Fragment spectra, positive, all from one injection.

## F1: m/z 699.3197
(699.319 100%) C32H52NaO15+ precursor
(391.209 89%) C20H32NaO6+
(331.099 13%) C12H20NaO9+
(346.258 2%)
(352.228 2%)
(101.059 2%)
(373.198 2%)
Identity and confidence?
Likely formula C32H52O15 ([M+Na]+, ion C32H52NaO15+). Class: Prenol lipids. (p = 0.99). tR 251 s.

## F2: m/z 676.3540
(315.195 100%) C20H27O3+
(269.190 78%) C19H25O+
(333.206 72%) C20H29O4+
(297.185 68%) C20H25O2+
(287.200 34%) C19H27O2+
(251.179 20%) C19H23+
(129.055 13%) C6H9O3+
(271.169 9%) C18H23O2+
(477.248 7%)
(225.164 6%) C17H21+
Annotation?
Likely formula C32H50O14 ([M+NH4]+, ion C32H54NO14+). (p = 0.96). tR 251 s.

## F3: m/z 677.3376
(315.195 100%) C20H27O3+
(333.206 90%) C20H29O4+
(287.201 68%) C19H27O2+
(269.190 66%) C19H25O+
(297.185 50%) C20H25O2+
(316.198 44%)
(270.193 42%)
(298.188 39%)
(351.216 32%) C20H31O5+
(85.029 27%) C4H5O2+
Annotation?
Likely formula C32H52O15 ([M+H]+, ion C32H53O15+). Class: Prenol lipids. (p = 0.98). tR 251 s.

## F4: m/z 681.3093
(681.309 100%) C32H50NaO14+ precursor
(373.198 61%) C20H30NaO5+
(331.100 27%) C12H20NaO9+
(85.029 3%) C4H5O2+
(129.055 3%) C6H9O3+
(318.215 2%)
(71.050 1%)
Annotation?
Likely formula C32H50O14 ([M+Na]+, ion C32H50NaO14+). Class: Prenol lipids. (p = 0.99). tR 252 s.

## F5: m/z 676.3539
(269.190 100%) C19H25O+
(315.195 93%) C20H27O3+
(297.185 73%) C20H25O2+
(333.206 56%) C20H29O4+
(287.200 38%) C19H27O2+
(251.179 25%) C19H23+
(129.055 17%) C6H9O3+
(85.029 16%) C4H5O2+
(271.169 8%) C18H23O2+
(225.164 8%) C17H21+
Annotation?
Likely formula C32H50O14 ([M+NH4]+, ion C32H54NO14+). (p = 0.95). tR 252 s.

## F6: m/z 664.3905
(285.221 100%) C20H29O+
(85.029 92%) C4H5O2+
(129.055 77%) C6H9O3+
(303.232 74%) C20H31O2+
(147.065 49%) C6H11O4+
(321.242 34%) C20H33O3+
(71.050 32%) C4H7O+
(267.211 29%) C20H27+
(257.226 13%) C19H29+
(273.221 12%) C19H29O+
What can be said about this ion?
Likely formula C32H54O13 ([M+NH4]+, ion C32H58NO13+). Class: Prenol lipids. (p = 0.99). tR 252 s.

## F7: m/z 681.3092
(681.309 100%) C32H50NaO14+ precursor
(373.198 60%) C20H30NaO5+
(331.100 23%) C12H20NaO9+
(85.029 3%) C4H5O2+
(355.187 1%)
(71.050 1%)
Annotation?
Likely formula C32H50O14 ([M+Na]+, ion C32H50NaO14+). Class: Prenol lipids. (p = 0.99). tR 253 s.

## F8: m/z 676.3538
(315.196 100%) C20H27O3+
(269.190 82%) C19H25O+
(297.185 65%) C20H25O2+
(333.206 52%) C20H29O4+
(287.200 41%) C19H27O2+
(251.180 23%) C19H23+
(129.055 18%) C6H9O3+
(85.029 15%) C4H5O2+
(225.164 9%) C17H21+
(271.169 8%) C18H23O2+
Which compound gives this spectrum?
Likely formula C32H50O14 ([M+NH4]+, ion C32H54NO14+). Class: Prenol lipids. (p = 0.96). tR 253 s.

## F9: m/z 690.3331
(347.185 100%) C20H27O5+
(329.175 68%) C20H25O4+
(365.196 68%) C20H29O6+
(283.169 54%) C19H23O2+
(301.180 49%) C19H25O3+
(527.249 33%) C26H39O11+ (C6H13NO4 lost)
(311.164 17%) C20H23O3+
(273.149 15%) C17H21O3+
(85.029 14%) C4H5O2+
(271.133 11%) C17H19O3+
Best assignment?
Likely formula C32H48O15 ([M+NH4]+, ion C32H52NO15+). (p = 0.97). tR 254 s.

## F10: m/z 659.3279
(269.190 100%) C19H25O+
(315.196 55%) C20H27O3+
(333.206 42%) C20H29O4+
(297.185 20%) C20H25O2+
(271.206 14%) C19H27O+
(287.200 12%) C19H27O2+
(85.029 9%) C4H5O2+
(129.055 8%) C6H9O3+
(251.179 7%) C19H23+
(211.148 5%) C16H19+
Identity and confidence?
Composition C32H51O14+; not identified further. Class: Prenol lipids. (p = 1.00). tR 254 s.

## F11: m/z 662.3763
(301.216 100%) C20H29O2+
(129.055 38%) C6H9O3+
(85.029 35%) C4H5O2+
(255.211 19%) C19H27+
(147.065 17%) C6H11O4+
(71.050 14%) C4H7O+
(283.207 12%) C20H27O+
(318.215 9%)
(164.092 7%) C6H14NO4+
(300.204 6%)
What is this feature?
Likely formula C32H52O13 ([M+NH4]+, ion C32H56NO13+). Class: Prenol lipids. (p = 0.95). tR 254 s.

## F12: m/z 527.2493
(283.169 100%) C19H23O2+
(301.180 91%) C19H25O3+
(329.175 84%) C20H25O4+ (C6H14O7 lost)
(347.186 73%) C20H27O5+ (C6H12O6 lost)
(365.196 28%) C20H29O6+ (C6H10O5 lost)
(227.143 27%) C16H19O+
(225.128 24%) C16H17O+
(311.164 24%)
(273.149 23%) C17H21O3+
(265.159 20%) C19H21O+
Identity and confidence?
Composition C26H39O11+; not identified further. (p = 0.98). tR 254 s.

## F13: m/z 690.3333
(347.185 100%) C20H27O5+
(329.175 69%) C20H25O4+
(365.196 62%) C20H29O6+
(283.169 50%) C19H23O2+
(301.180 46%) C19H25O3+
(527.248 33%) C26H39O11+ (C6H13NO4 lost)
(311.164 16%) C20H23O3+
(273.148 14%) C17H21O3+
(85.029 13%) C4H5O2+
(271.133 13%) C17H19O3+
What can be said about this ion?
Likely formula C32H48O15 ([M+NH4]+, ion C32H52NO15+). (p = 0.97). tR 255 s.

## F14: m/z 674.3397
(349.201 100%) C20H29O5+
(331.190 85%) C20H27O4+
(313.180 64%) C20H25O3+
(285.185 22%) C19H25O2+
(267.174 18%) C19H23O+
(291.159 18%) C17H23O4+
(295.169 12%) C20H23O2+
(85.029 11%) C4H5O2+
(129.055 11%) C6H9O3+
(493.243 10%) C26H37O9+ (C6H15NO5 lost)
What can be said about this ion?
Likely formula C32H48O14 ([M+NH4]+, ion C32H52NO14+). (p = 0.98). tR 255 s.

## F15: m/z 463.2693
(299.201 100%) C20H27O2+ (C6H12O5 lost)
(259.169 72%) C17H23O2+
(463.269 60%) C26H39O7+ precursor
(85.029 49%) C4H5O2+
(359.221 47%) C22H31O4+ (C4H8O3 lost)
(301.216 44%) C20H29O2+ (C6H10O5 lost)
(427.248 36%) C26H35O5+ (2 H2O lost)
(317.211 31%) C20H29O3+ (C6H10O4 lost)
(445.259 31%) C26H37O6+ (H2O lost)
(71.050 29%) C4H7O+
Which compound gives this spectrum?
Composition C26H39O7+; not identified further. (p = 1.00). tR 255 s.

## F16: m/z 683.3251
(683.325 100%) C32H52NaO14+ precursor
(375.214 83%) C20H32NaO5+
(331.100 49%) C12H20NaO9+
(349.110 2%)
Annotation?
Likely formula C32H52O14 ([M+Na]+, ion C32H52NaO14+). (p = 1.00). tR 255 s.

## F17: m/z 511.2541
(349.201 100%) C20H29O5+ (C6H10O5 lost)
(313.180 49%) C20H25O3+ (C6H14O7 lost)
(331.190 49%) C20H27O4+ (C6H12O6 lost)
(291.159 47%) C17H23O4+
(285.185 26%) C19H25O2+
(267.174 24%) C19H23O+
(295.169 14%)
(249.164 9%) C19H21+
(273.148 8%) C17H21O3+
(303.195 7%) C19H27O3+
Annotation?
Composition C26H39O10+; not identified further. (p = 0.99). tR 256 s.

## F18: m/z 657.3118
(349.201 100%) C20H29O5+
(331.190 94%) C20H27O4+
(313.180 71%) C20H25O3+
(285.185 26%) C19H25O2+
(267.174 25%) C19H23O+
(291.159 25%) C17H23O4+
(295.169 17%) C20H23O2+
(415.211 12%) C24H31O6+
(493.243 12%) C26H37O9+ (C6H12O5 lost)
(85.029 10%) C4H5O2+
What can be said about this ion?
Likely formula C32H48O14 ([M+H]+, ion C32H49O14+). Class: Prenol lipids. (p = 0.90). tR 256 s.

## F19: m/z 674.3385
(349.201 100%) C20H29O5+
(331.190 86%) C20H27O4+
(313.180 65%) C20H25O3+
(285.185 23%) C19H25O2+
(291.159 19%) C17H23O4+
(267.174 17%) C19H23O+
(295.169 11%) C20H23O2+
(85.029 11%) C4H5O2+
(129.055 10%) C6H9O3+
(493.243 10%) C26H37O9+ (C6H15NO5 lost)
Annotation?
Likely formula C32H48O14 ([M+NH4]+, ion C32H52NO14+). (p = 0.98). tR 256 s.

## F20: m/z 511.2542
(349.201 100%) C20H29O5+ (C6H10O5 lost)
(331.190 52%) C20H27O4+ (C6H12O6 lost)
(313.180 45%) C20H25O3+ (C6H14O7 lost)
(291.159 37%) C17H23O4+
(285.185 29%) C19H25O2+
(267.174 26%) C19H23O+
(295.169 12%)
(249.164 8%) C19H21+
(303.196 8%) C19H27O3+
(273.149 7%) C17H21O3+
Best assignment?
Composition C26H39O10+; not identified further. (p = 0.99). tR 257 s.

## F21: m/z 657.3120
(349.201 100%) C20H29O5+
(331.190 91%) C20H27O4+
(313.180 55%) C20H25O3+
(285.185 28%) C19H25O2+
(267.174 21%) C19H23O+
(291.159 19%) C17H23O4+
(295.170 12%) C20H23O2+
(415.212 10%) C24H31O6+
(303.196 9%) C19H27O3+
(85.029 9%) C4H5O2+
What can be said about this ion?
Likely formula C32H48O14 ([M+H]+, ion C32H49O14+). Class: Prenol lipids. (p = 0.91). tR 257 s.

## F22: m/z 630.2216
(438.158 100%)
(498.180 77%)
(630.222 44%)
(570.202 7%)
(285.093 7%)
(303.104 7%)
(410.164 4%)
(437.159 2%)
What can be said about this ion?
Unassigned. tR 257 s.

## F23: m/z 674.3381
(349.201 100%) C20H29O5+
(331.190 77%) C20H27O4+
(313.180 34%) C20H25O3+
(285.185 25%) C19H25O2+
(267.174 11%) C19H23O+
(85.029 10%) C4H5O2+
(303.196 9%) C19H27O3+
(129.055 7%) C6H9O3+
(291.159 6%) C17H23O4+
(275.165 6%) C17H23O3+
What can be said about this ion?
Likely formula C32H48O14 ([M+NH4]+, ion C32H52NO14+). (p = 0.99). tR 257 s.

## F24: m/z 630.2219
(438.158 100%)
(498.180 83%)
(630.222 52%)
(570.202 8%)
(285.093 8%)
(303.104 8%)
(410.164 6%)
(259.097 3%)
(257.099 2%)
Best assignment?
No confident match or formula. tR 258 s.

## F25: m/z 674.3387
(349.201 100%) C20H29O5+
(331.190 66%) C20H27O4+
(285.185 19%) C19H25O2+
(313.180 14%) C20H25O3+
(511.254 9%) C26H39O10+ (C6H13NO4 lost)
(303.196 7%) C19H27O3+
(267.174 6%) C19H23O+
(275.164 5%) C17H23O3+
(129.055 5%) C6H9O3+
(239.179 2%)
Best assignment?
Likely formula C32H48O14 ([M+NH4]+, ion C32H52NO14+). (p = 0.97). tR 259 s.

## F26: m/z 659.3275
(315.195 100%) C20H27O3+
(333.206 79%) C20H29O4+
(269.190 64%) C19H25O+
(287.201 51%) C19H27O2+
(297.185 20%) C20H25O2+
(85.029 18%) C4H5O2+
(351.217 18%) C20H31O5+
(129.055 14%) C6H9O3+
(251.179 11%) C19H23+
(193.123 8%) C12H17O2+
Identity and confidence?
Composition C32H51O14+; not identified further. Class: Prenol lipids. (p = 1.00). tR 259 s.

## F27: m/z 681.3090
(681.309 100%) C32H50NaO14+ precursor
(373.198 89%) C20H30NaO5+
(331.100 56%) C12H20NaO9+
What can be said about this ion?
Likely formula C32H50O14 ([M+Na]+, ion C32H50NaO14+). Class: Prenol lipids. (p = 0.99). tR 259 s.

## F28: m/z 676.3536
(333.206 100%) C20H29O4+
(315.196 75%) C20H27O3+
(269.190 56%) C19H25O+
(287.201 53%) C19H27O2+
(85.029 20%) C4H5O2+
(129.055 16%) C6H9O3+
(297.185 15%) C20H25O2+
(351.216 10%) C20H31O5+
(193.122 8%) C12H17O2+
(251.180 7%) C19H23+
What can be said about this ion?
Likely formula C32H50O14 ([M+NH4]+, ion C32H54NO14+). Class: Prenol lipids. (p = 0.97). tR 260 s.

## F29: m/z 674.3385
(349.201 100%) C20H29O5+
(331.190 88%) C20H27O4+
(285.185 19%) C19H25O2+
(313.180 15%) C20H25O3+
(129.055 14%) C6H9O3+
(303.196 13%) C19H27O3+
(267.175 10%) C19H23O+
(137.096 10%) C9H13O+
(511.254 9%) C26H39O10+ (C6H13NO4 lost)
(243.174 5%) C17H23O+
Which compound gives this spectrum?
Likely formula C32H48O14 ([M+NH4]+, ion C32H52NO14+). (p = 0.96). tR 260 s.

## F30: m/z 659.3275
(315.195 100%) C20H27O3+
(333.206 53%) C20H29O4+
(269.190 38%) C19H25O+
(287.200 34%) C19H27O2+
(297.185 22%) C20H25O2+
(351.217 18%) C20H31O5+
(85.029 13%) C4H5O2+
(251.179 10%) C19H23+
(193.122 9%) C12H17O2+
(129.055 8%) C6H9O3+
Which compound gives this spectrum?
Composition C32H51O14+; not identified further. Class: Prenol lipids. (p = 1.00). tR 260 s.

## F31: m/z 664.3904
(303.232 100%) C20H31O2+
(129.055 88%) C6H9O3+
(85.029 69%) C4H5O2+
(321.242 56%) C20H33O3+
(285.221 54%) C20H29O+
(147.065 33%) C6H11O4+
(111.044 29%) C6H7O2+
(83.050 24%) C5H7O+
(71.050 23%) C4H7O+
(273.221 19%) C19H29O+
Best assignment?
Likely formula C32H54O13 ([M+NH4]+, ion C32H58NO13+). Class: Prenol lipids. (p = 0.99). tR 260 s.

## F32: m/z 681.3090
(681.309 100%) C32H50NaO14+ precursor
(373.198 66%) C20H30NaO5+
(331.100 52%) C12H20NaO9+
(85.029 8%) C4H5O2+
(372.187 6%)
(371.185 3%)
(71.050 3%) C4H7O+
(129.055 3%) C6H9O3+
(670.240 2%)
(621.334 2%)
Identity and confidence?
Likely formula C32H50O14 ([M+Na]+, ion C32H50NaO14+). Class: Prenol lipids. (p = 0.98). tR 261 s.

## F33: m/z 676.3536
(333.205 100%) C20H29O4+
(315.195 97%) C20H27O3+
(269.190 56%) C19H25O+
(351.208 53%)
(287.200 43%) C19H27O2+
(350.205 42%) C27H26+•
(349.201 41%) C20H29O5+
(85.029 27%) C4H5O2+
(331.190 25%) C20H27O4+
(129.055 25%) C6H9O3+
Which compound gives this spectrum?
Likely formula C32H50O14 ([M+NH4]+, ion C32H54NO14+). Class: Prenol lipids. (p = 0.91). tR 261 s.

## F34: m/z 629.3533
(321.242 100%) C20H33O3+
(85.029 96%) C4H5O2+
(129.055 94%) C6H9O3+
(303.232 93%) C20H31O2+
(285.221 52%) C20H29O+
(147.065 45%) C6H11O4+
(111.044 32%) C6H7O2+
(83.050 30%) C5H7O+
(273.221 27%) C19H29O+
(71.050 25%) C4H7O+
What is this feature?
Likely formula C32H52O12 ([M+H]+, ion C32H53O12+). Class: Prenol lipids. (p = 0.99). tR 261 s.

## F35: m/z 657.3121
(349.201 100%) C20H29O5+
(331.190 24%) C20H27O4+
(511.254 16%) C26H39O10+ (C6H10O4 lost)
(285.185 10%) C19H25O2+
(275.164 6%) C17H23O3+
(313.180 5%) C20H25O3+
(267.174 4%) C19H23O+
(303.196 3%)
What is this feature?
Likely formula C32H48O14 ([M+H]+, ion C32H49O14+). (p = 0.93). tR 261 s.

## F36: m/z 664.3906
(303.232 100%) C20H31O2+
(129.055 95%) C6H9O3+
(85.029 68%) C4H5O2+
(321.243 57%) C20H33O3+
(285.221 47%) C20H29O+
(147.065 35%) C6H11O4+
(111.044 28%) C6H7O2+
(83.050 28%) C5H7O+
(71.050 23%) C4H7O+
(273.221 19%) C19H29O+
Which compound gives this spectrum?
Likely formula C32H54O13 ([M+NH4]+, ion C32H58NO13+). Class: Prenol lipids. (p = 0.99). tR 261 s.

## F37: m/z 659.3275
(315.195 100%) C20H27O3+
(351.209 97%)
(333.205 74%) C20H29O4+
(350.204 67%) C27H26+•
(349.201 62%) C20H29O5+
(269.190 49%) C19H25O+
(287.200 45%) C19H27O2+
(85.029 27%) C4H5O2+
(332.193 20%)
(297.185 19%) C20H25O2+
What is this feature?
Composition C32H51O14+; not identified further. (p = 0.90). tR 261 s.
Candidates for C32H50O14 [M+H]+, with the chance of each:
  CC1OC(OC2C(OC3CCC4(C)C5CC(C6=CCOC6=O)OC(O)C5CCC4C3(C)C)OC(CO)C(O)C2O)C(O)C(O)C1O (6%)
  CC1OC(OC2C(OC3CCC4(C)C5CC(C6=CC(=O)OC6)OC(O)C5CCC4C3(C)C)OC(CO)C(O)C2O)C(O)C(O)C1O (5%)
  not listed (89%)

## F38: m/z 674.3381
(349.201 100%) C20H29O5+
(331.190 51%) C20H27O4+
(285.185 15%) C19H25O2+
(267.174 10%) C19H23O+
(313.180 10%) C20H25O3+
(129.055 9%) C6H9O3+
(85.029 8%) C4H5O2+
(511.254 6%) C26H39O10+ (C6H13NO4 lost)
(303.195 5%) C19H27O3+
(71.050 4%)
Identity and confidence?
Likely formula C32H48O14 ([M+NH4]+, ion C32H52NO14+). (p = 0.99). tR 262 s.

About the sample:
Organism or sample type: Stokesia
Instrument: Orbitrap Fusion
Material: leaf
Setting: botanical garden, adult live plants
Project: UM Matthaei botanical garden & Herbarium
Keywords: Plant peptides
Repository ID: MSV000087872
